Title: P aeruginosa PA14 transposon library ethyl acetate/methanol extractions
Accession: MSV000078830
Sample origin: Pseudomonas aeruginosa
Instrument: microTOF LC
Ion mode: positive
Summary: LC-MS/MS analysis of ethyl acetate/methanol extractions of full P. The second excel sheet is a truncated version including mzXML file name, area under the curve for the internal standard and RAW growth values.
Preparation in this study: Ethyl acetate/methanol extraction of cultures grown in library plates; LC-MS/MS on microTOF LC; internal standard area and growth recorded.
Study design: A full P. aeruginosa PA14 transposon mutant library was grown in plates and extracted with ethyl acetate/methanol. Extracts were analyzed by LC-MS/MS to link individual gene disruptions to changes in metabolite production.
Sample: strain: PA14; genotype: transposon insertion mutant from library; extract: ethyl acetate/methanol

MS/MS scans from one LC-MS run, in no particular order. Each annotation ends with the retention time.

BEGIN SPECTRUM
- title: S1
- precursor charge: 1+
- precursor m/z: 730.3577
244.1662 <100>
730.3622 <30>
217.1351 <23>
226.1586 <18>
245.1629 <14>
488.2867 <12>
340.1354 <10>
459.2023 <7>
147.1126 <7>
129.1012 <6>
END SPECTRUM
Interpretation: Ion C35H52N7O8S+, likely [M+H]+ of C35H51N7O8S; structure open. Likely class: Polypeptides. (p = 0.97). Retention time: 2.7 min.
Ranked candidates for C35H51N7O8S [M+H]+: 0.22 CSCCC(NC(=O)C1CCC(=O)N1)C(=O)N1CCCC1C(=O)NC(Cc1ccccc1)C(=O)N1CCCC1C(=O)NC(CCCCN)C(=O)O (in silico); 0.78 none of these
Annotated peaks: m/z 730.3622 C35H52N7O8S+ precursor; m/z 244.1662 C11H22N3O3+; m/z 226.1586 C16H20N+; m/z 147.1126 C6H15N2O2+; m/z 129.1012 C6H13N2O+

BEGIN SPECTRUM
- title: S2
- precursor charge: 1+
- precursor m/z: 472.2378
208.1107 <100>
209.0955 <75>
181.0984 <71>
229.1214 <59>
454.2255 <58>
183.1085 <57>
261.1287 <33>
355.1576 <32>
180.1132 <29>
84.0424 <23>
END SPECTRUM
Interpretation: Ion C20H34N5O8+, likely [M+H]+ of C20H33N5O8; structure open. (p = 0.94). Retention time: 1.9 min.
Ranked candidates for C20H33N5O8 [M+H]+: 0.12 CC(C)C(NC(=O)C(CCC(=O)O)NC(=O)C1CCCN1C(=O)C(N)CCC(N)=O)C(=O)O (in silico); 0.88 none of these
Annotated peaks: m/z 454.2255 C20H32N5O7+ loss of H2O; m/z 355.1576 C15H23N4O6+; m/z 229.1214 C15H17O2+; m/z 209.0955 C15H13O+; m/z 208.1107 C15H14N+; m/z 183.1085 C4H15N4O4+; m/z 181.0984 C9H13N2O2+; m/z 180.1132 C9H14N3O+

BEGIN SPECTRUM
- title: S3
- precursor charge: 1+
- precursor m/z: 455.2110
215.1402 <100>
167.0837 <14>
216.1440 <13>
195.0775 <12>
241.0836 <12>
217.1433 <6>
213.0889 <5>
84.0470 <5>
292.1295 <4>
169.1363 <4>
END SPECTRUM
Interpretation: Ion C20H31N4O8+, likely [M+H]+ of C20H30N4O8; structure open. Likely class: Polypeptides. (p = 0.94). Retention time: 2.0 min.
Ranked candidates for C20H30N4O8 [M+H]+: 0.22 CC(C)C(NC(=O)C1CCCN1C(=O)C(CCC(=O)O)NC(=O)C1CCC(=O)N1)C(=O)O (in silico); 0.78 none of these
Annotated peaks: m/z 292.1295 C14H18N3O4+; m/z 215.1402 C10H19N2O3+; m/z 195.0775 C9H11N2O3+; m/z 167.0837 C13H11+

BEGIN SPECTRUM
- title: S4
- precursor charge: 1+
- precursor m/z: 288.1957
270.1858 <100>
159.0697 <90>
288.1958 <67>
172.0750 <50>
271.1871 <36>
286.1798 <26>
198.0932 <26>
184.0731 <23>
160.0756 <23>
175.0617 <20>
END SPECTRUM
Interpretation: Ion formula C18H26NO2+; adduct and structure open. Likely class: Quinolines and derivatives. (p = 1.00). Retention time: 3.9 min.
Annotated peaks: m/z 288.1958 C18H26NO2+ precursor; m/z 270.1858 C18H24NO+ loss of H2O; m/z 172.0750 C11H10NO+

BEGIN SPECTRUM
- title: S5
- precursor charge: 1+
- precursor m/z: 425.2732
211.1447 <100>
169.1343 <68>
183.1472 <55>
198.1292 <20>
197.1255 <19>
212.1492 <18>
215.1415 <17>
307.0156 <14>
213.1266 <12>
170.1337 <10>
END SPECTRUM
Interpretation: Ion C21H37N4O5+, likely [M+H]+ of C21H36N4O5; structure open. (p = 0.94). Retention time: 2.5 min.
Ranked candidates for C21H36N4O5 [M+H]+: 0.14 CC(C)CC(N)C(=O)N1CCCC1C(=O)NC(C(=O)N1CCCC1C(=O)O)C(C)C (in silico); 0.04 CCC(C)C(N)C(=O)N1CCCC1C(=O)NC(C(=O)N1CCCC1C(=O)O)C(C)C (in silico); 0.82 none of these
Annotated peaks: m/z 213.1266 C15H17O+; m/z 211.1447 C11H19N2O2+; m/z 198.1292 C14H16N+; m/z 197.1255 C5H17N4O4+; m/z 183.1472 C10H19N2O+; m/z 169.1343 C9H17N2O+

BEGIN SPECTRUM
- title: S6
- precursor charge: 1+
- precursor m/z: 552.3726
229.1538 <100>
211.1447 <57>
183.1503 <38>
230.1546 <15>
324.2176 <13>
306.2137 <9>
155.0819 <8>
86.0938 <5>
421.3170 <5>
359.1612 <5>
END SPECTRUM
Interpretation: Ion C28H50N5O6+, likely [M+H]+ of C28H49N5O6; structure open. (p = 0.90). Retention time: 3.1 min.
Ranked candidates for C28H49N5O6 [M+H]+: 0.33 CC(C)CC(N)C(=O)N1CCCC1C(=O)NC(CC(C)C)C(=O)N1CCCC1C(=O)NC(CC(C)C)C(=O)O; 0.10 CCC(C)C(N)C(=O)N1CCCC1C(=O)NC(C(=O)N1CCCC1C(=O)NC(C(=O)O)C(C)CC)C(C)CC (in silico); 0.57 none of these
Annotated peaks: m/z 421.3170 C23H41N4O3+; m/z 324.2176 C18H30NO4+; m/z 306.2137 C12H28N5O4+; m/z 229.1538 C11H21N2O3+; m/z 211.1447 C11H19N2O2+; m/z 183.1503 C10H19N2O+; m/z 155.0819 C7H11N2O2+

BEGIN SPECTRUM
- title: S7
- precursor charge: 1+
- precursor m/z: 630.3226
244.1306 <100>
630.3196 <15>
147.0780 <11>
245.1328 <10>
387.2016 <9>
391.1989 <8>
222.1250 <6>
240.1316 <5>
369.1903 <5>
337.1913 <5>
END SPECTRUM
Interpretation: Ion C30H44N7O8+, likely [M+H]+ of C30H43N7O8; structure open. Likely class: Polypeptides. (p = 0.96). Retention time: 2.3 min.
Ranked candidates for C30H43N7O8 [M+H]+: 0.23 NCCCCC(NC(=O)C1CCC(=O)N1)C(=O)NC(Cc1ccccc1)C(=O)N1CCCC1C(=O)NC(CCC(N)=O)C(=O)O (in silico); 0.77 none of these
Annotated peaks: m/z 630.3196 C30H44N7O8+ precursor; m/z 147.0780 C5H11N2O3+

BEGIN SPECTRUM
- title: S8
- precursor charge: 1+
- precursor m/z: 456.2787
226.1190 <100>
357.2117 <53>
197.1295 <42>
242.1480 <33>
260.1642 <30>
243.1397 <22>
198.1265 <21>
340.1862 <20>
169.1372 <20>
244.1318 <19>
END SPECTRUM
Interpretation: Ion C21H38N5O6+, likely [M+H]+ of C21H37N5O6; structure open. (p = 0.96). Retention time: 2.4 min.
Ranked candidates for C21H37N5O6 [M+H]+: 0.15 CC(C)CC(NC(=O)C(CCC(N)=O)NC(=O)C1CCCN1C(=O)C(N)C(C)C)C(=O)O (in silico); 0.05 CCC(C)C(NC(=O)C(CCC(N)=O)NC(=O)C1CCCN1C(=O)C(N)C(C)C)C(=O)O (in silico); 0.80 none of these
Annotated peaks: m/z 357.2117 C16H29N4O5+ loss of C5H9NO; m/z 340.1862 C16H26N3O5+; m/z 260.1642 C16H22NO2+; m/z 243.1397 C16H19O2+; m/z 226.1190 C10H16N3O3+; m/z 198.1265 C14H16N+; m/z 197.1295 C10H17N2O2+

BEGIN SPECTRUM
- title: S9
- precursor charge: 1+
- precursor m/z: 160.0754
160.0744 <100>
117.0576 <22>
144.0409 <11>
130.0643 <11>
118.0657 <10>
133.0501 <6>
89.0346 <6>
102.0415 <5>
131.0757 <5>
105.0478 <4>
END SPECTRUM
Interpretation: Ion C10H10NO+, likely [M+H]+ of C10H9NO; structure open. (p = 0.97). Retention time: 2.1 min.
Ranked candidates for C10H9NO [M+H]+: 0.18 Indole-3-acetaldehyde, O=CCc1c[nH]c2ccccc12; 0.04 2-indolizin-5-ylacetaldehyde, O=CCc1cccc2cccn12; 0.04 1-methyl-1,7-dihydroquinolin-7-one, Cn1cccc2ccc(=O)cc1-2; 0.74 none of these
Annotated peaks: m/z 160.0744 C10H10NO+ precursor; m/z 130.0643 C9H8N+ loss of CH2O; m/z 118.0657 C8H8N+ loss of C2H2O

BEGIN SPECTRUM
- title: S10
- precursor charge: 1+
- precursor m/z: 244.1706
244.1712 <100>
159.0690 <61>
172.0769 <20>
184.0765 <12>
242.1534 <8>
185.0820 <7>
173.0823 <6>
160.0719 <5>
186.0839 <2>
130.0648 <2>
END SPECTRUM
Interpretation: C16H21NO, seen as [M+H]+; assigned to HHQ, CCCCCCCc1cc(=O)c2ccccc2[nH]1. Likely class: Quinolines and derivatives. (p = 0.96). Retention time: 4.0 min.
Ranked candidates for C16H21NO [M+H]+: 0.96 HHQ, CCCCCCCc1cc(=O)c2ccccc2[nH]1; 0.04 none of these
Annotated peaks: m/z 244.1712 C16H22NO+ precursor; m/z 172.0769 C11H10NO+ loss of C5H12

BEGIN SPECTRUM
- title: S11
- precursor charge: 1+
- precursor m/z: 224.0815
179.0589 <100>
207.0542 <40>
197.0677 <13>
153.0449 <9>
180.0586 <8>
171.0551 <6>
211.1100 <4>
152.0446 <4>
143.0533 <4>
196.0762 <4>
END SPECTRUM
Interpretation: C13H9N3O, seen as [M+H]+; assigned to phenazine-1-carboxamide, NC(=O)c1cccc2nc3ccccc3nc12. Likely class: Diazanaphthalenes. (p = 0.92). Retention time: 3.1 min.
Ranked candidates for C13H9N3O [M+H]+: 0.92 phenazine-1-carboxamide, NC(=O)c1cccc2nc3ccccc3nc12; 0.08 none of these
Annotated peaks: m/z 207.0542 C13H7N2O+ loss of NH3; m/z 179.0589 C12H7N2+ loss of CH3NO; m/z 171.0551 C10H7N2O+ loss of C3H3N

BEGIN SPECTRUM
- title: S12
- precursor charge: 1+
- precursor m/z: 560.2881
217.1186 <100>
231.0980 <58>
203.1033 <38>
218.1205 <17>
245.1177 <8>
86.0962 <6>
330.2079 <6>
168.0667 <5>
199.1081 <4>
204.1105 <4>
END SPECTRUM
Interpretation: Ion C24H42N5O10+, likely [M+H]+ of C24H41N5O10; structure open. Likely class: Polypeptides. (p = 0.93). Retention time: 2.2 min.
Ranked candidates for C24H41N5O10 [M+H]+: 0.10 CCC(C)C(NC(=O)C(CCC(=O)O)NC(=O)C(N)C(C)O)C(=O)N1CCCC1C(=O)NC(C(=O)O)C(C)O (in silico); 0.05 CC(C)CC(NC(=O)C(CCC(=O)O)NC(=O)C(N)C(C)O)C(=O)N1CCCC1C(=O)NC(C(=O)O)C(C)O (in silico); 0.85 none of these
Annotated peaks: m/z 330.2079 C20H28NO3+; m/z 245.1177 C15H17O3+; m/z 231.0980 C9H15N2O5+; m/z 217.1186 C9H17N2O4+; m/z 203.1033 C8H15N2O4+; m/z 199.1081 C9H15N2O3+; m/z 168.0667 C8H10NO3+; m/z 86.0962 C5H12N+

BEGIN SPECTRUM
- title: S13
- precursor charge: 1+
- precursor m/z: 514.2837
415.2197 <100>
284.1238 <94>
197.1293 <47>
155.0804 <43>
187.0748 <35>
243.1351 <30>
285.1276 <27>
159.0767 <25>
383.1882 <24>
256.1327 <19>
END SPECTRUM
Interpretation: Ion C23H40N5O8+, likely [M+H]+ of C23H39N5O8; structure open. (p = 0.93). Retention time: 2.3 min.
Annotated peaks: m/z 415.2197 C18H31N4O7+ loss of C5H9NO; m/z 383.1882 C17H27N4O6+; m/z 284.1238 C12H18N3O5+; m/z 256.1327 C16H18NO2+; m/z 197.1293 C10H17N2O2+; m/z 187.0748 C12H11O2+; m/z 159.0767 C6H11N2O3+; m/z 155.0804 C7H11N2O2+

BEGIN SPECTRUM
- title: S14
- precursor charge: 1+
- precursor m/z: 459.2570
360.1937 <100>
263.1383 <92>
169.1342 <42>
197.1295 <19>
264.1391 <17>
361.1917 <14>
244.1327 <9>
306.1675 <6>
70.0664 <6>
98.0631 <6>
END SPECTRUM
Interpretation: Ion C24H35N4O5+, likely [M+H]+ of C24H34N4O5; structure open. Likely class: Polypeptides. (p = 0.94). Retention time: 2.5 min.
Ranked candidates for C24H34N4O5 [M+H]+: 0.23 CC(C)C(N)C(=O)N1CCCC1C(=O)N1CCCC1C(=O)NC(Cc1ccccc1)C(=O)O (in silico); 0.77 none of these
Annotated peaks: m/z 361.1917 C23H25N2O2+ loss of CH10N2O3; m/z 360.1937 C19H26N3O4+ loss of C5H9NO; m/z 306.1675 C17H24NO4+; m/z 263.1383 C14H19N2O3+; m/z 244.1327 C15H18NO2+; m/z 197.1295 C10H17N2O2+; m/z 169.1342 C9H17N2O+; m/z 70.0664 C4H8N+

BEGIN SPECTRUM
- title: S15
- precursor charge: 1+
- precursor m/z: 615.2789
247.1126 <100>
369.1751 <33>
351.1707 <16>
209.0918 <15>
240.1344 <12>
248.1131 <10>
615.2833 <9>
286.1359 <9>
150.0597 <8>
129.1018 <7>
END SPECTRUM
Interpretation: Ion C26H43N6O9S+, likely [M+H]+ of C26H42N6O9S; structure open. (p = 0.96). Retention time: 2.0 min.
Ranked candidates for C26H42N6O9S [M+H]+: 0.22 CSCCC(NC(=O)C1CCCN1C(=O)C(CCC(=O)O)NC(=O)C(CCCCN)NC(=O)C1CCC(=O)N1)C(=O)O (in silico); 0.78 none of these
Annotated peaks: m/z 615.2833 C26H43N6O9S+ precursor; m/z 240.1344 C11H18N3O3+; m/z 209.0918 C10H13N2O3+; m/z 150.0597 C5H12NO2S+; m/z 129.1018 C6H13N2O+

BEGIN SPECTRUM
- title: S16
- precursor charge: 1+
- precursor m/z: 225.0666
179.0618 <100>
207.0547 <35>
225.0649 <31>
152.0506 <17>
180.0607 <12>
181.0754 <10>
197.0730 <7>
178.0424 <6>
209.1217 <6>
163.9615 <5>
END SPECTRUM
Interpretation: C13H8N2O2, seen as [M+H]+; assigned to phenazine-1-carboxylic acid, O=C(O)c1cccc2nc3ccccc3nc12. Likely class: Diazanaphthalenes. (p = 0.92). Retention time: 2.8 min.
Ranked candidates for C13H8N2O2 [M+H]+: 0.92 phenazine-1-carboxylic acid, O=C(O)c1cccc2nc3ccccc3nc12; 0.08 none of these
Annotated peaks: m/z 225.0649 C13H9N2O2+ precursor; m/z 207.0547 C13H7N2O+ loss of H2O; m/z 197.0730 C12H9N2O+ loss of CO; m/z 181.0754 C12H9N2+ loss of CO2; m/z 179.0618 C12H7N2+ loss of CH2O2; m/z 152.0506 C11H6N+ loss of C2H3NO2

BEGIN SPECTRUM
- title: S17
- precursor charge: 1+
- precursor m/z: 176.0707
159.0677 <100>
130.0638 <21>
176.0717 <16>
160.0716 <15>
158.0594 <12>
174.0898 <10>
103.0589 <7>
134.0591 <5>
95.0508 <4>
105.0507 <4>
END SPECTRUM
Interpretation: Ion C10H10NO2+, likely [M+H]+ of C10H9NO2; structure open. Likely class: Quinolines and derivatives. (p = 0.97). Retention time: 2.3 min.
Ranked candidates for C10H9NO2 [M+H]+: 0.46 1-hydroxy-2-methylquinolin-4-one, Cc1cc(=O)c2ccccc2n1O; 0.54 none of these
Annotated peaks: m/z 176.0717 C10H10NO2+ precursor; m/z 158.0594 C10H8NO+ loss of H2O; m/z 134.0591 C8H8NO+ loss of C2H2O; m/z 130.0638 C9H8N+ loss of CH2O2; m/z 95.0508 C6H7O+ loss of C4H3NO

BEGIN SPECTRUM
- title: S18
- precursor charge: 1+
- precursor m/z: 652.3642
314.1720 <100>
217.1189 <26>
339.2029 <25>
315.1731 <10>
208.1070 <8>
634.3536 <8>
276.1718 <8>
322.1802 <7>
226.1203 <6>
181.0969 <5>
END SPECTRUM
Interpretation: Ion C30H50N7O9+, likely [M+H]+ of C30H49N7O9; structure open. Likely class: Polypeptides. (p = 0.95). Retention time: 2.1 min.
Ranked candidates for C30H49N7O9 [M+H]+: 0.16 CC(C)CC(NC(=O)C1CCCN1C(=O)C(N)CCC(N)=O)C(=O)N1CCCC1C(=O)N1CCCC1C(=O)NC(C(=O)O)C(C)O (in silico); 0.84 none of these
Annotated peaks: m/z 634.3536 C30H48N7O8+ loss of H2O; m/z 208.1070 C10H14N3O2+; m/z 181.0969 C9H13N2O2+
